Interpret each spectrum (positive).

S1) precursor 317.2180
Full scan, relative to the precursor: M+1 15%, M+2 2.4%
++++ (above 50% of base peak): 84.081 [C5H10N+] 129.102 [C6H13N2O+]
++ (4-15%): 186.124 [C8H16N3O2+] 72.081 [C4H10N+]
+ (below 4%): 169.097 101.107 86.096 139.086 56.049 141.102 183.149 204.135 138.128 111.091
Annotation: Ion C14H29N4O4+, likely [M+H]+ of C14H28N4O4; structure open. Likely class: Polypeptides. Eluted at 11.6 min. Collision energy 50.

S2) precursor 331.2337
++++ (above 50% of base peak): 72.081 [C4H10N+] 129.102 [C6H13N2O+] 70.065 [C4H8N+]
+++ (15-50%): 175.119 [C6H15N4O2+] 116.071 [C5H10NO2+] 158.092 [C6H12N3O2+] 60.056
++ (4-15%): 157.096 [C7H13N2O2+] 112.087 [C5H10N3+] 115.087 [C5H11N2O+] 296.171 84.081 [C5H10N+] 55.054 [C4H7+] 130.097 [C5H12N3O+]
Annotation: Ion C15H31N4O4+, likely [M+H]+ of C15H30N4O4; structure open. Eluted at 11.8 min. Collision energy 50.

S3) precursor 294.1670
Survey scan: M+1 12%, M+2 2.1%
++++ (above 50% of base peak): 235.119 [C11H15N4O2+ (loss of CH5N3)] 110.071 [C5H8N3+]
+++ (15-50%): 277.141 [C12H17N6O2+ (loss of NH3)] 294.167 [C12H20N7O2+ (precursor)] 207.124 [C10H15N4O+ (loss of C2H5N3O)] 83.060 [C4H7N2+] 234.135 [C11H16N5O+ (loss of CH4N2O)]
++ (4-15%): 70.065 [C4H8N+] 81.045 [C4H5N2+] 155.081 [C7H11N2O2+] 249.146 [C11H17N6O+ (loss of CH3NO)] 190.097 [C10H12N3O+] 207.087 [C9H11N4O2+ (loss of C3H9N3)] 84.081 [C5H10N+]
Annotation: Ion C12H20N7O2+, likely [M+H]+ of C12H19N7O2; structure open. Likely class: Carboxylic acids and derivatives. Eluted at 11.9 min. Collision energy 50.

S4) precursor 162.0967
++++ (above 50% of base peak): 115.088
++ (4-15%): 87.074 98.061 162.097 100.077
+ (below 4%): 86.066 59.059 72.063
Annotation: Unassigned. Eluted at 11.9 min. Collision energy 50.

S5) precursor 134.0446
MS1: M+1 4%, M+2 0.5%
++++ (above 50% of base peak): 74.024 [C2H4NO2+ (loss of C2H4O2)]
+++ (15-50%): 88.039 [C3H6NO2+ (loss of CH2O2)] 46.029 [CH4NO+ (loss of C3H4O3)]
++ (4-15%): 43.018 [C2H3O+ (loss of C2H5NO3)] 70.029 [C3H4NO+ (loss of CH2O2 + H2O)]
+ (below 4%): 134.045 [C4H8NO4+ (precursor)] 116.034 [C4H6NO3+ (loss of H2O)] 110.083 132.164
Annotation: [M+H]+ of Aspartic acid (C4H7NO4); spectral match. NC(CC(=O)O)C(=O)O. (Organic acids and derivatives > Carboxylic acids and derivatives). Eluted at 11.9 min. Collision energy 50.

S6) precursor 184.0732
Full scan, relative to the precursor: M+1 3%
++++ (above 50% of base peak): 86.096 [C5H12N+ (loss of H3PO4)] 125.000 [C2H6O4P+ (loss of C3H9N)] 184.073 [C5H15NO4P+ (precursor)]
+++ (15-50%): 98.984 [H4O4P+ (loss of C5H11N)] 60.081 [C3H10N+]
++ (4-15%): 71.073 45.033 [C2H5O+] 104.107 [C5H14NO+ (loss of HPO3)]
+ (below 4%): 114.844 117.863 136.074 59.959 48.947
Annotation: Composition C5H15NO4P+; not identified further. Eluted at 11.7 min. Collision energy 50.

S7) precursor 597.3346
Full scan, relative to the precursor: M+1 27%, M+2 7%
++++ (above 50% of base peak): 70.065 [C4H8N+]
++ (4-15%): 597.336 [C26H45N8O8+ (precursor)] 127.087 [C6H11N2O+] 244.165 [C11H22N3O3+] 301.187 [C13H25N4O4+] 84.081 [C5H10N+] 226.118 [C10H16N3O3+] 469.277 [C21H37N6O6+] 155.082 [C7H11N2O2+] 147.113 [C6H15N2O2+] 129.102 [C6H13N2O+] 141.102 [C7H13N2O+] 130.086 [C6H12NO2+]
+ (below 4%): 226.154
Annotation: Ion C26H45N8O8+, likely [M+H]+ of C26H44N8O8; structure open. Likely class: Polypeptides. Eluted at 11.6 min. Collision energy 50.
Structure candidates for C26H44N8O8 [M+H]+, most likely first: CC(N)C(=O)NCC(=O)N1CCCC1C(=O)NC(C)C(=O)NCC(=O)N1CCCC1C(=O)NC(CCCCN)C(=O)O (in silico): 19% | something else: 81%

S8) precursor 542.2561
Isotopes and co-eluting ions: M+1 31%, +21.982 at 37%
++++ (above 50% of base peak): 70.065 [C4H8N+] 244.129 [C10H18N3O4+]
+++ (15-50%): 86.060 [C4H8NO+] 414.197 [C17H28N5O7+] 147.076 [C5H11N2O3+] 130.050 [C5H8NO3+] 171.076 [C7H11N2O3+] 127.086 [C6H11N2O+]
++ (4-15%): 143.082 [C6H11N2O2+] 301.152 [C14H23NO6+•] 84.044 [C4H6NO+] 155.082 [C7H11N2O2+] 227.102 [C10H15N2O4+] 68.049 [C4H6N+]
Annotation: Ion C22H36N7O9+, likely [M+H]+ of C22H35N7O9; structure open. Likely class: Polypeptides. Eluted at 11.6 min. Collision energy 50.

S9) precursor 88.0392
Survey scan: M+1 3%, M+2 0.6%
++++ (above 50% of base peak): 43.018 [C2H3O+ (loss of CH3NO)] 88.039 [C3H6NO2+ (precursor)]
+++ (15-50%): 70.029 [C3H4NO+ (loss of H2O)] 46.029 [CH4NO+ (loss of C2H2O)]
+ (below 4%): 44.049 42.034
Annotation: Composition C3H6NO2+; not identified further. Possibly formed in the source. Eluted at 11.8 min. Collision energy 50.

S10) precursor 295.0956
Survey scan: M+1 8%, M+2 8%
++++ (above 50% of base peak): 84.044 [C4H6NO+] 56.049 [C3H6N+] 74.060 [C3H8NO+] 231.097 [C9H15N2O5+ (loss of CH4OS)] 130.050 [C5H8NO3+]
+++ (15-50%): 185.056 [C7H9N2O4+] 139.050 [C6H7N2O2+] 84.081 [C5H10N+] 157.061 [C6H9N2O3+] 72.081 [C4H10N+]
++ (4-15%): 86.096 [C5H12N+] 97.040 [C4H5N2O+] 68.049 [C4H6N+] 166.051 [C8H8NO3+]
Annotation: Ion C10H19N2O6S+, likely [M+H]+ of C10H18N2O6S; structure open. Likely class: Carboxylic acids and derivatives. Eluted at 11.7 min. Collision energy 50.
Structure candidates for C10H18N2O6S [M+H]+, most likely first: C[S+]([O-])CCC(NC(=O)C(N)CCC(=O)O)C(=O)O: 10% | CS(=O)CCC(N)C(=O)NC(CCC(=O)O)C(=O)O (in silico): 5% | something else: 85%

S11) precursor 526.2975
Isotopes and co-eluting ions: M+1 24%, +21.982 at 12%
++++ (above 50% of base peak): 70.065 [C4H8N+]
+++ (15-50%): 127.086 [C6H11N2O+] 526.300 [C23H40N7O7+ (precursor)]
++ (4-15%): 155.082 [C7H11N2O2+] 84.081 [C5H10N+] 244.167 301.186 [C13H25N4O4+] 147.112 [C6H15N2O2+] 110.071 [C5H8N3+] 129.102 [C6H13N2O+] 226.154 257.857 389.867
+ (below 4%): 349.385
Annotation: Ion C23H40N7O7+, likely [M+H]+ of C23H39N7O7; structure open. Likely class: Polypeptides. Eluted at 11.9 min. Collision energy 50.
Structure candidates for C23H39N7O7 [M+H]+, most likely first: CC(NC(=O)C1CCCN1C(=O)CN)C(=O)NCC(=O)N1CCCC1C(=O)NC(CCCCN)C(=O)O (in silico): 12% | something else: 88%

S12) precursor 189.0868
++++ (above 50% of base peak): 86.060 [C4H8NO+]
+++ (15-50%): 70.065 [C4H8N+] 86.096 [C5H12N+] 68.049 [C4H6N+] 72.081 [C4H10N+]
++ (4-15%): 116.071 [C5H10NO2+ (loss of C2H3NO2)] 44.049 [C2H6N+] 189.088 [C7H13N2O4+ (precursor)] 74.071 58.065 [C3H8N+]
+ (below 4%): 144.114 57.045 120.081 132.102
Annotation: Composition C7H13N2O4+; not identified further. Likely class: Carboxylic acids and derivatives. Possibly formed in the source. Eluted at 11.7 min. Collision energy 50.

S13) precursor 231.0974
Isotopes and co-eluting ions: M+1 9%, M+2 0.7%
++++ (above 50% of base peak): 84.044 [C4H6NO+] 74.060 [C3H8NO+]
+++ (15-50%): 56.049 [C3H6N+] 72.081 [C4H10N+] 86.096 [C5H12N+] 120.065 [C4H10NO3+] 102.055 [C4H8NO2+] 130.050 [C5H8NO3+]
++ (4-15%): 170.045 [C7H8NO4+ (loss of C2H7NO)] 58.065 [C3H8N+] 140.070 [C7H10NO2+ (loss of C2H5NO3)] 148.060 [C5H10NO4+ (loss of C4H5NO)] 55.054 [C4H7+]
+ (below 4%): 112.076
Annotation: Composition C9H15N2O5+; not identified further. Likely class: Carboxylic acids and derivatives. Eluted at 11.7 min. Collision energy 50.

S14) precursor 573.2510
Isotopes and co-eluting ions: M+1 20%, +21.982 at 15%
++++ (above 50% of base peak): 70.065 [C4H8N+]
+++ (15-50%): 217.118 [C9H17N2O4+] 86.060 [C4H8NO+]
++ (4-15%): 171.077 [C7H11N2O3+] 143.082 [C6H11N2O2+] 127.087 [C6H11N2O+] 387.188 [C16H27N4O7+] 84.044 [C4H6NO+] 68.050 [C4H6N+] 102.055 [C4H8NO2+] 155.082 [C7H11N2O2+] 84.081 [C5H10N+] 256.128 [C11H18N3O4+] 274.140 [C11H20N3O5+]
Annotation: Ion C23H37N6O11+, likely [M+H]+ of C23H36N6O11; structure open. Eluted at 11.7 min. Collision energy 50.

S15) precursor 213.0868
++++ (above 50% of base peak): 84.044 [C4H6NO+]
+++ (15-50%): 56.049 [C3H6N+] 130.050 [C5H8NO3+ (loss of C4H5NO)]
++ (4-15%): 74.060 [C3H8NO+] 170.045 [C7H8NO4+ (loss of C2H5N)] 70.065 [C4H8N+] 102.055 [C4H8NO2+] 213.087 [C9H13N2O4+ (precursor)] 57.033 [C3H5O+] 169.062 [C7H9N2O3+ (loss of C2H4O)]
+ (below 4%): 72.081 58.065 86.097 140.071
Annotation: Composition C9H13N2O4+; not identified further. Likely class: Carboxylic acids and derivatives. Eluted at 11.7 min. Collision energy 50.

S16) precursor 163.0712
++++ (above 50% of base peak): 60.044 [C2H6NO+]
++ (4-15%): 116.085
+ (below 4%): 42.034 66.957
Annotation: Ion C5H11N2O4+, likely [M+H]+ of C5H10N2O4; structure open. Eluted at 11.9 min. Collision energy 50.
Structure candidates for C5H10N2O4 [M+H]+, most likely first: Serylglycine, NC(CO)C(=O)NCC(=O)O: 34% | Glycyl-serine, NCC(=O)NC(CO)C(=O)O: 3% | something else: 63%

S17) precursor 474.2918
++++ (above 50% of base peak): 84.081 [C5H10N+]
+++ (15-50%): 129.102 [C6H13N2O+] 72.081 [C4H10N+]
++ (4-15%): 70.065 [C4H8N+] 95.031 114.982 80.950
Annotation: Composition C21H40N5O7+; not identified further. Eluted at 11.9 min. Collision energy 50.

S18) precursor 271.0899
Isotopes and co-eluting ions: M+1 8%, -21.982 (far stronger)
++++ (above 50% of base peak): 271.090 [C9H16N2NaO6+ (precursor)] 142.048 [C4H9NNaO3+]
+++ (15-50%): 227.064 [C7H12N2NaO5+ (loss of C2H4O)] 170.043 [C5H9NNaO4+]
++ (4-15%): 70.065 [C4H8N+]
Annotation: Ion C9H16N2NaO6+, likely [M+Na]+ of C9H16N2O6; structure open. Likely class: Carboxylic acids and derivatives. Eluted at 11.7 min. Collision energy 50.
Structure candidates for C9H16N2O6 [M+Na]+, most likely first: Thr-Glu, CC(O)C(N)C(=O)NC(CCC(=O)O)C(=O)O: 46% | gamma-glutamylthreonine, CC(O)C(NC(=O)CCC(N)C(=O)O)C(=O)O: 6% | something else: 48%

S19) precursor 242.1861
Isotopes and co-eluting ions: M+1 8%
++++ (above 50% of base peak): 129.102 [C6H13N2O+] 84.081 [C5H10N+]
+++ (15-50%): 86.096 [C5H12N+]
++ (4-15%): 69.070 225.160 [C12H21N2O2+ (loss of NH3)]
+ (below 4%): 141.102 197.165 [C11H21N2O+ (loss of CH3NO)] 242.187 [C12H24N3O2+ (precursor)] 85.040 56.049 112.076 [C6H10NO+] 113.107 101.107 [C5H13N2+] 96.081
Annotation: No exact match. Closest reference: H-Lys-Leu-OH, CC(C)CC(NC(=O)C(N)CCCCN)C(=O)O ([M+H]+ 260.1969), shifted by -18.0106 (-H2O). Ion formula C12H24N3O2+. Suggests water lost: an anhydro form, or an in-source dehydration ion of the same compound. Treat the relationship as a lead only. Eluted at 11.6 min. Collision energy 50.

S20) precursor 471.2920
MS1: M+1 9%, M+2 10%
++++ (above 50% of base peak): 70.065 [C4H8N+]
+++ (15-50%): 72.081 [C4H10N+] 84.081 [C5H10N+] 301.188 127.087 [C6H11N2O+] 244.166 [C11H22N3O3+] 471.292 [C21H39N6O6+ (precursor)]
++ (4-15%): 129.102 [C6H13N2O+] 147.113 [C6H15N2O2+] 130.086 [C6H12NO2+] 143.118 [C7H15N2O+] 155.081 [C7H11N2O2+] 372.223 [C16H30N5O5+ (loss of C5H9NO)] 226.154 [C11H20N3O2+]
Annotation: Ion C21H39N6O6+, likely [M+H]+ of C21H38N6O6; structure open. Likely class: Polypeptides. Eluted at 11.7 min. Collision energy 50.
Structure candidates for C21H38N6O6 [M+H]+, most likely first: CC(NC(=O)C(N)C(C)C)C(=O)NCC(=O)N1CCCC1C(=O)NC(CCCCN)C(=O)O (in silico): 20% | something else: 80%

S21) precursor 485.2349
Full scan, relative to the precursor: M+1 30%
++++ (above 50% of base peak): 110.071 [C5H8N3+]
+++ (15-50%): 239.114 [C10H15N4O3+] 122.071 [C6H8N3+] 167.092 195.088 [C8H11N4O2+]
++ (4-15%): 95.061 [C5H7N2+] 70.065 [C4H8N+] 150.066 [C7H8N3O+] 222.088 [C10H12N3O3+] 86.096 [C5H12N+] 178.135 83.061 [C4H7N2+] 211.120 [C9H15N4O2+] 166.061 [C7H8N3O2+]
Annotation: Ion C20H33N6O8+, likely [M+H]+ of C20H32N6O8; structure open. Likely class: Polypeptides. Eluted at 11.6 min. Collision energy 50.

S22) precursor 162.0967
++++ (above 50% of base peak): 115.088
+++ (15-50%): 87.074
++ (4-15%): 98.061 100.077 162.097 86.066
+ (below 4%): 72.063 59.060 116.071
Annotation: Unassigned. Eluted at 11.8 min. Collision energy 50.

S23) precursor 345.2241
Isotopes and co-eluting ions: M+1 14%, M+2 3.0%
++++ (above 50% of base peak): 72.081 [C4H10N+]
+++ (15-50%): 175.119 [C6H15N4O2+] 70.065 [C4H8N+] 143.118 [C7H15N2O+] 345.224 [C14H29N6O4+ (precursor)] 60.056 116.071 [C5H10NO2+]
++ (4-15%): 158.092 [C6H12N3O2+] 171.113 [C8H15N2O2+] 130.098 [C5H12N3O+] 115.086 [C5H11N2O+] 142.097 [C6H12N3O+] 112.087 [C5H10N3+] 55.054 [C4H7+]
Annotation: Ion C14H29N6O4+, likely [M+H]+ of C14H28N6O4; structure open. Likely class: Polypeptides. Eluted at 11.7 min. Collision energy 50.
Structure candidates for C14H28N6O4 [M+H]+, most likely first: alanylvalylarginine, CC(N)C(=O)NC(C(=O)NC(CCCN=C(N)N)C(=O)O)C(C)C: 38% | something else: 62%

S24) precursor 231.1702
++++ (above 50% of base peak): 84.044 [C4H6NO+]
+++ (15-50%): 74.060 [C3H8NO+] 120.065 [C4H10NO3+] 56.049 [C3H6N+] 72.081 [C4H10N+] 102.055 [C4H8NO2+] 86.096 [C5H12N+]
++ (4-15%): 140.070 130.050 [C5H8NO3+]
+ (below 4%): 58.065 170.045 55.054 213.087 112.076
Annotation: Ion C11H23N2O3+, likely [M+H]+ of C11H22N2O3; structure open. Eluted at 11.7 min. Collision energy 50.

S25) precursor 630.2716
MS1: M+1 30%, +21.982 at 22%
++++ (above 50% of base peak): 70.065 [C4H8N+]
+++ (15-50%): 86.060 [C4H8NO+] 274.140 171.076 [C7H11N2O3+] 444.208
++ (4-15%): 143.081 [C6H11N2O2+] 127.087 [C6H11N2O+] 68.049 [C4H6N+] 84.044 [C4H6NO+] 159.076 [C6H11N2O3+] 155.082 [C7H11N2O2+] 199.107 [C9H15N2O3+] 256.130 171.115
Annotation: Ion C25H40N7O12+, likely [M+H]+ of C25H39N7O12; structure open. Likely class: Polypeptides. Eluted at 11.6 min. Collision energy 50.

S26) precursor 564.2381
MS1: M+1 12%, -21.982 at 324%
++++ (above 50% of base peak): 564.239 [C22H35N7NaO9+ (precursor)] 436.180 [C17H27N5NaO7+] 519.218 [C21H32N6NaO8+ (loss of CH3NO)]
+++ (15-50%): 70.065 [C4H8N+] 293.123 339.127 [C12H20N4NaO6+]
++ (4-15%): 374.012 207.974
Annotation: Ion C22H35N7NaO9+, likely [M+Na]+ of C22H35N7O9; structure open. Eluted at 11.5 min. Collision energy 50.

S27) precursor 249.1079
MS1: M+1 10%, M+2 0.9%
++++ (above 50% of base peak): 74.060 [C3H8NO+]
+++ (15-50%): 84.044 [C4H6NO+] 56.049 [C3H6N+] 148.060 [C5H10NO4+] 130.050 [C5H8NO3+]
++ (4-15%): 102.055 [C4H8NO2+] 58.065 [C3H8N+] 170.045 [C7H8NO4+ (loss of C2H9NO2)]
+ (below 4%): 57.033 249.109 [C9H17N2O6+ (precursor)] 70.065 231.098 140.071
Annotation: Composition C9H17N2O6+; not identified further. Likely class: Carboxylic acids and derivatives. Eluted at 11.7 min. Collision energy 50.

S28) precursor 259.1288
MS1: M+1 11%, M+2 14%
++++ (above 50% of base peak): 84.081 [C5H10N+] 86.096 [C5H12N+]
+++ (15-50%): 130.086 [C6H12NO2+] 147.113 [C6H15N2O2+]
++ (4-15%): 129.102 [C6H13N2O+] 69.070 [C5H9+] 213.123 [C10H17N2O3+ (loss of CH2O2)]
+ (below 4%): 70.065 195.113 170.081 224.867 174.790
Annotation: Ion C11H19N2O5+, likely [M+H]+ of C11H18N2O5; structure open. Eluted at 11.5 min. Collision energy 50.

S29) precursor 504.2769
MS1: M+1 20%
++++ (above 50% of base peak): 70.065 [C4H8N+] 86.096 [C5H12N+] 241.129 [C10H17N4O3+] 74.060 [C3H8NO+]
+++ (15-50%): 504.278 [C20H38N7O8+ (precursor)] 115.086 [C5H11N2O+] 258.156 [C10H20N5O3+] 112.087 [C5H10N3+] 95.060 [C5H7N2+]
++ (4-15%): 223.119 [C10H15N4O2+] 119.082 [C4H11N2O2+] 84.081 [C5H10N+] 84.044 [C4H6NO+] 85.076 [C4H9N2+]
Annotation: Composition C20H38N7O8+; not identified further. Likely class: Carboxylic acids and derivatives. Eluted at 11.7 min. Collision energy 50.

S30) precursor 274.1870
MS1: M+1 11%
++++ (above 50% of base peak): 70.065 [C4H8N+]
+++ (15-50%): 175.119 [C6H15N4O2+ (loss of C5H9NO)] 274.187 [C11H24N5O3+ (precursor)] 60.055
++ (4-15%): 257.161 [C11H21N4O3+ (loss of NH3)] 112.087 [C5H10N3+] 215.139 [C10H19N2O3+ (loss of CH5N3)] 72.081 [C4H10N+]
+ (below 4%): 98.060 214.155 116.071 158.092 211.155 198.113
Annotation: Ion C11H24N5O3+, likely [M+H]+ of C11H23N5O3; structure open. Likely class: Carboxylic acids and derivatives. Eluted at 11.9 min. Collision energy 50.
Structure candidates for C11H23N5O3 [M+H]+, most likely first: Arg-Val, CC(C)C(NC(=O)C(N)CCCNC(=N)N)C(=O)O: 16% | something else: 84%

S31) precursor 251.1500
++++ (above 50% of base peak): 74.060 [C3H8NO+] 110.071 [C5H8N3+]
+++ (15-50%): 84.044 [C4H6NO+] 56.049 [C3H6N+] 150.065 251.150 [C12H19N4O2+ (precursor)] 75.063 76.064
++ (4-15%): 178.134 [C10H16N3+ (loss of C2H3NO2)] 102.055 [C4H8NO2+] 86.096 [C5H12N+] 148.061 82.053 132.055 [C7H6N3+]
Annotation: Composition C12H19N4O2+; not identified further. Likely class: Carboxylic acids and derivatives. Eluted at 11.6 min. Collision energy 50.
Structure candidates for C12H18N4O2 [M+H]+, most likely first: Cyclo(histidyl-leucyl), CC(C)CC1NC(=O)C(Cc2cnc[nH]2)NC1=O: 26% | something else: 74%

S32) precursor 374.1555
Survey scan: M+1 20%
++++ (above 50% of base peak): 84.081 [C5H10N+]
+++ (15-50%): 129.103 [C6H13N2O+] 72.081 [C4H10N+]
++ (4-15%): 97.028 [C5H5O2+] 199.108 [C9H15N2O3+] 130.086 [C6H12NO2+] 147.113 [C6H15N2O2+] 286.141 [C14H22O6+•] 85.040 [C3H5N2O+] 70.065 [C4H8N+] 110.060 [C6H8NO+] 56.050 [C3H6N+] 86.060 [C4H8NO+] 60.045 [C2H6NO+]
Annotation: Best ion formula, uncertain: C15H24N3O8+. Eluted at 11.7 min. Collision energy 50.

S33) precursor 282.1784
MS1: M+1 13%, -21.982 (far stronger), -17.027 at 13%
++++ (above 50% of base peak): 282.178 [C12H25N3NaO3+ (precursor)] 169.095 [C6H14N2NaO2+]
+++ (15-50%): 151.084 [C6H12N2NaO+] 154.084 [C6H13NNaO2+] 169.078
Annotation: Ion C12H25N3NaO3+, likely [M+Na]+ of C12H25N3O3; structure open. Likely class: Carboxylic acids and derivatives. Eluted at 11.5 min. Collision energy 50.

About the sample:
Acquired on: Thermo Orbitrap Exploris 240
Run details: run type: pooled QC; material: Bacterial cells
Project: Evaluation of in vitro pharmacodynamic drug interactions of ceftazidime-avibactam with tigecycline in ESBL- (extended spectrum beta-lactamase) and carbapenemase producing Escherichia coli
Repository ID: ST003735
